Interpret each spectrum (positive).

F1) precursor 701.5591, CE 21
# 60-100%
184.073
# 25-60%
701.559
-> Fragments are those of a sphingomyelin. Mass fits SM 34:2;O2, C39H77N2O6P, as [M+H]+. tR 6.6 min.
Peak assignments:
  184.073 C5H15NO4P+
  701.559 precursor

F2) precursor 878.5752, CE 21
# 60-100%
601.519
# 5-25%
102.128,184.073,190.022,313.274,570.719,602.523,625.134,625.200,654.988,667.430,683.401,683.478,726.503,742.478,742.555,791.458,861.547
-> Level 3: PI 36:3 | C45H81O13P | [M+NH4]+. tR 6.6 min.
Peak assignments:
  102.128 C6H16N+
  313.274 C19H37O3+
  601.519 C39H69O4+
  683.478 C42H68O5P+
  742.478 C40H71O10P+•
  861.547 C45H82O13P+ loss of NH3

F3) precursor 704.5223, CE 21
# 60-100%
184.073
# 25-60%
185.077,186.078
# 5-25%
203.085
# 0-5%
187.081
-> phosphatidylcholine; PC 30:1; C38H74NO8P; [M+H]+. tR 6.6 min.
Peak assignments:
  184.073 C5H15NO4P+
  203.085 C16H11+

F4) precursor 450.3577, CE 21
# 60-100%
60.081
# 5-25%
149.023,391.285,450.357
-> Composition C27H48NO4+; not identified further. tR 6.6 min.
Peak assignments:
  60.081 C3H10N+
  149.023 C8H5O3+
  391.285 C24H39O4+ loss of C3H9N
  450.357 precursor

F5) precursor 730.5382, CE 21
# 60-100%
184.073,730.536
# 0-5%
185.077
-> Composition C40H77NO8P+; not identified further. Likely class: Glycerophospholipids. tR 6.6 min.
Peak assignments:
  184.073 C5H15NO4P+
  730.536 precursor

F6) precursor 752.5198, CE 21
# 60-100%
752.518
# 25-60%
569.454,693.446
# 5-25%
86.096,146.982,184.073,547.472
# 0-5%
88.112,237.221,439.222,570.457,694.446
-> Ion C40H76NNaO8P+, likely [M+Na]+ of C40H76NO8P; structure open. tR 6.7 min.
Peak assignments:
  86.096 C5H12N+
  88.112 C5H14N+
  146.982 C2H5NaO4P+
  439.222 C21H37NaO6P+
  547.472 C35H63O4+
  693.446 C37H67NaO8P+ loss of C3H9N
  752.518 precursor

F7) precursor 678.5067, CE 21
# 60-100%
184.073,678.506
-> Ion C36H73NO8P+, likely [M+H]+ of C36H72NO8P; structure open. Likely class: Glycerophospholipids. tR 6.7 min.
Peak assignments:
  184.073 C5H15NO4P+
  678.506 precursor

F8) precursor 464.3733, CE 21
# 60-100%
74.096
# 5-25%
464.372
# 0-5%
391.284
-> Best ion formula, uncertain: C28H50NO4+. tR 6.7 min.
Peak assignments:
  74.096 C4H12N+
  464.372 precursor

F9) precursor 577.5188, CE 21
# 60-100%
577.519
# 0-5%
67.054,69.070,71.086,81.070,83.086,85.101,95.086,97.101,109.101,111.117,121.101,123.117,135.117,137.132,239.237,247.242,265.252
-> Composition C37H69O4+; not identified further. Likely class: Glycerolipids. tR 6.7 min.
Peak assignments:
  67.054 C5H7+
  69.070 C5H9+
  71.086 C5H11+
  81.070 C6H9+
  83.086 C6H11+
  85.101 C6H13+
  95.086 C7H11+
  97.101 C7H13+
  109.101 C8H13+
  111.117 C8H15+
  121.101 C9H13+
  123.117 C9H15+
  135.117 C10H15+
  137.132 C10H17+
  239.237 C16H31O+
  247.242 C18H31+
  265.252 C18H33O+
  577.519 precursor

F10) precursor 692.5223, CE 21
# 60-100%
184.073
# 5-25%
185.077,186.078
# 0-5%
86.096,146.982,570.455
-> Ion C37H75NO8P+, likely [M+H]+ of C37H74NO8P; structure open. tR 6.7 min.
Peak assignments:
  184.073 C5H15NO4P+

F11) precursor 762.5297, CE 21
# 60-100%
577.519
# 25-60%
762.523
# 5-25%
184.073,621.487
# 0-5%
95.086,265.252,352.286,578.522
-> PS 34:1, C40H76NO10P, [M+H]+; phosphatidylserine by its class-specific fragments. tR 6.7 min.
Peak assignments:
  577.519 C37H69O4+
  621.487 C34H70O7P+
  762.523 precursor

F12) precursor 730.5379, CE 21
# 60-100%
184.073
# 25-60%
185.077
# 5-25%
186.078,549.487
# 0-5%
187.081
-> [M+H]+ of PC 32:2, C40H76NO8P (rule-based lipid annotation). tR 6.7 min.
Peak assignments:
  184.073 C5H15NO4P+
  549.487 C35H65O4+

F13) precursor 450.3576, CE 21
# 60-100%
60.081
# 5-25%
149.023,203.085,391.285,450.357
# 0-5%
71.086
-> Composition C27H48NO4+; not identified further. tR 6.8 min.
Peak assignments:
  60.081 C3H10N+
  149.023 C8H5O3+
  391.285 C24H39O4+ loss of C3H9N
  450.357 precursor

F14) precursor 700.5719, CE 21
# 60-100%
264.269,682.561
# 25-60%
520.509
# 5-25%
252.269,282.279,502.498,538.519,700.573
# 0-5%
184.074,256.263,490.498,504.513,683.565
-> hexosylceramide; HexCer 18:1;O2/16:0; C40H77NO8; [M+H]+. tR 6.8 min.
Peak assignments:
  252.269 C17H34N+
  264.269 C18H34N+
  282.279 C18H36NO+
  502.498 C34H64NO+
  504.513 C34H66NO+
  520.509 C34H66NO2+
  538.519 C34H68NO3+
  682.561 C40H76NO7+ loss of H2O
  700.573 precursor

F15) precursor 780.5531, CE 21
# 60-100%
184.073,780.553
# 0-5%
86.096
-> Ion C44H79NO8P+, likely [M+H]+ of C44H78NO8P; structure open. tR 6.8 min.
Peak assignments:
  184.073 C5H15NO4P+
  780.553 precursor

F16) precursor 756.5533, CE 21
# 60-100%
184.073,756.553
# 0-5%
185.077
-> Ion C42H79NO8P+, likely [M+H]+ of C42H78NO8P; structure open. tR 6.8 min.
Peak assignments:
  184.073 C5H15NO4P+
  756.553 precursor

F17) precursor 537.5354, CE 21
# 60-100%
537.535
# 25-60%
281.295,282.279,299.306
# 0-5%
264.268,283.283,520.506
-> Composition C34H69N2O2+; not identified further. tR 6.8 min.
Peak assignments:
  281.295 C18H37N2+
  282.279 C18H36NO+
  299.306 C18H39N2O+
  537.535 precursor

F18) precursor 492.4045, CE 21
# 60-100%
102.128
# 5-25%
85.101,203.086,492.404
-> Best ion formula, uncertain: C30H54NO4+. tR 6.8 min.
Peak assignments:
  85.101 C6H13+
  492.404 precursor

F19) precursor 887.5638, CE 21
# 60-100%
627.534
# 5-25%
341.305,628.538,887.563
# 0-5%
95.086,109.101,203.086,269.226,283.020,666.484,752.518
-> Ion C47H84O13P+, likely [M+H]+ of C47H83O13P; structure open. Likely class: Glycerophospholipids. tR 6.8 min.
Peak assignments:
  203.086 C16H11+
  341.305 C21H41O3+
  627.534 C41H71O4+
  887.563 precursor

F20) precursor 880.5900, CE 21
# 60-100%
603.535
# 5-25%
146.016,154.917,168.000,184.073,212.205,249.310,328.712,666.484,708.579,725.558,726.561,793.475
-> PI 36:2, C45H83O13P, [M+NH4]+; phosphatidylinositol by its class-specific fragments. tR 6.8 min.
Peak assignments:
  603.535 C39H71O4+
  708.579 C42H78NO7+

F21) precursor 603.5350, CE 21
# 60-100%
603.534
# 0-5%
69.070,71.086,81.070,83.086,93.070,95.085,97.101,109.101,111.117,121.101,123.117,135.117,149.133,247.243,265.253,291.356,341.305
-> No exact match. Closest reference: DG 34:1 ([M+H-H2O]+ 577.5190), shifted by +26.0157 (+C2H2). Ion formula C39H71O4+. The scaffold is a hypothesis. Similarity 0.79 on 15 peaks. Co-elutes with F20, which gives this ion as a fragment: possibly formed in the source. tR 6.8 min.
Peak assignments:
  69.070 C5H9+
  71.086 C5H11+
  81.070 C6H9+
  83.086 C6H11+
  93.070 C7H9+
  95.085 C7H11+
  97.101 C7H13+
  109.101 C8H13+
  111.117 C8H15+
  121.101 C9H13+
  123.117 C9H15+
  135.117 C10H15+
  149.133 C11H17+
  247.243 C18H31+
  265.253 C18H33O+
  603.534 precursor

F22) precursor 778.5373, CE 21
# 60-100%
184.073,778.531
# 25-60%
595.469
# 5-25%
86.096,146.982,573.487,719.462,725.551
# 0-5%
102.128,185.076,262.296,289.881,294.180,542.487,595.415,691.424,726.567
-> Composition C42H78NNaO8P+; not identified further. tR 6.8 min.
Peak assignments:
  86.096 C5H12N+
  146.982 C2H5NaO4P+
  573.487 C37H65O4+
  719.462 C39H69NaO8P+ loss of C3H9N
  778.531 precursor

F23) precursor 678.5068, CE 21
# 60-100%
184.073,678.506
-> Ion C36H73NO8P+, likely [M+H]+ of C36H72NO8P; structure open. tR 6.9 min.
Peak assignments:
  184.073 C5H15NO4P+
  678.506 precursor

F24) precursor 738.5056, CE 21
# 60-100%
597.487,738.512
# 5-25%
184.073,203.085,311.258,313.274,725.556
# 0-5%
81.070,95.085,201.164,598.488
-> The ion is best explained as C41H73NO8P+. tR 6.9 min.
Peak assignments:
  184.073 C5H15NO4P+
  203.085 C16H11+
  311.258 C19H35O3+
  313.274 C19H37O3+
  597.487 C39H65O4+
  738.512 precursor

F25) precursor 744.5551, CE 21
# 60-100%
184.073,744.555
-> Ion C41H79NO8P+, likely [M+H]+ of C41H78NO8P; structure open. tR 6.9 min.
Peak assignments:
  184.073 C5H15NO4P+
  744.555 precursor

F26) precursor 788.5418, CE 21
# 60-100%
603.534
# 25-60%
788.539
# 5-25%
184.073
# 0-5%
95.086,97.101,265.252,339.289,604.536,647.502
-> [M+H]+ of PS 36:2, C42H78NO10P (rule-based lipid annotation). Sum composition; the individual chains are not resolved. tR 6.9 min.
Peak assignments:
  603.534 C39H71O4+
  647.502 C36H72O7P+
  788.539 precursor

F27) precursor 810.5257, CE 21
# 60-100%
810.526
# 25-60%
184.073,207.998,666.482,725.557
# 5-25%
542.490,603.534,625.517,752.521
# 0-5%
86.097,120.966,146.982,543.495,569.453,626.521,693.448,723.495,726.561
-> [M+Na]+ of PS 36:2, C42H78NO10P. Another ion of the same compound would help confirm this. tR 6.9 min.
Peak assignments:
  86.097 C5H12N+
  146.982 C2H5NaO4P+
  207.998 C3H8NNaO6P+
  542.490 C34H65NNaO2+
  603.534 C39H71O4+
  666.482 C36H70NNaO6P+
  810.526 precursor

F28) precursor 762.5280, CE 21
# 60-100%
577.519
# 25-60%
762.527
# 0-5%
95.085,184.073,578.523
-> phosphatidylserine; PS 34:1; C40H76NO10P; [M+H]+. Sum composition; the individual chains are not resolved. tR 6.9 min.
Peak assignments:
  577.519 C37H69O4+
  762.527 precursor

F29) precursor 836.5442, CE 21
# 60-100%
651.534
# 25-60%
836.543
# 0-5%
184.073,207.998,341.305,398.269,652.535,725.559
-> PS 40:6, C46H78NO10P, [M+H]+; phosphatidylserine by its class-specific fragments. tR 6.9 min.
Peak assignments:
  341.305 C21H41O3+
  836.543 precursor

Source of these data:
Source: Homo sapiens; human cytomegalovirus
Acquired on: Thermo Orbitrap Exploris 240
Strain: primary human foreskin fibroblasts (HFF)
Time: 72 hours post infection
Treatment: HCMV infection with vehicle (water)
Method: positive mode, reversed phase C18
Material: cultured primary fibroblast cells
Sample metadata: dna synthesis inhibtor: H20 Time
Dataset: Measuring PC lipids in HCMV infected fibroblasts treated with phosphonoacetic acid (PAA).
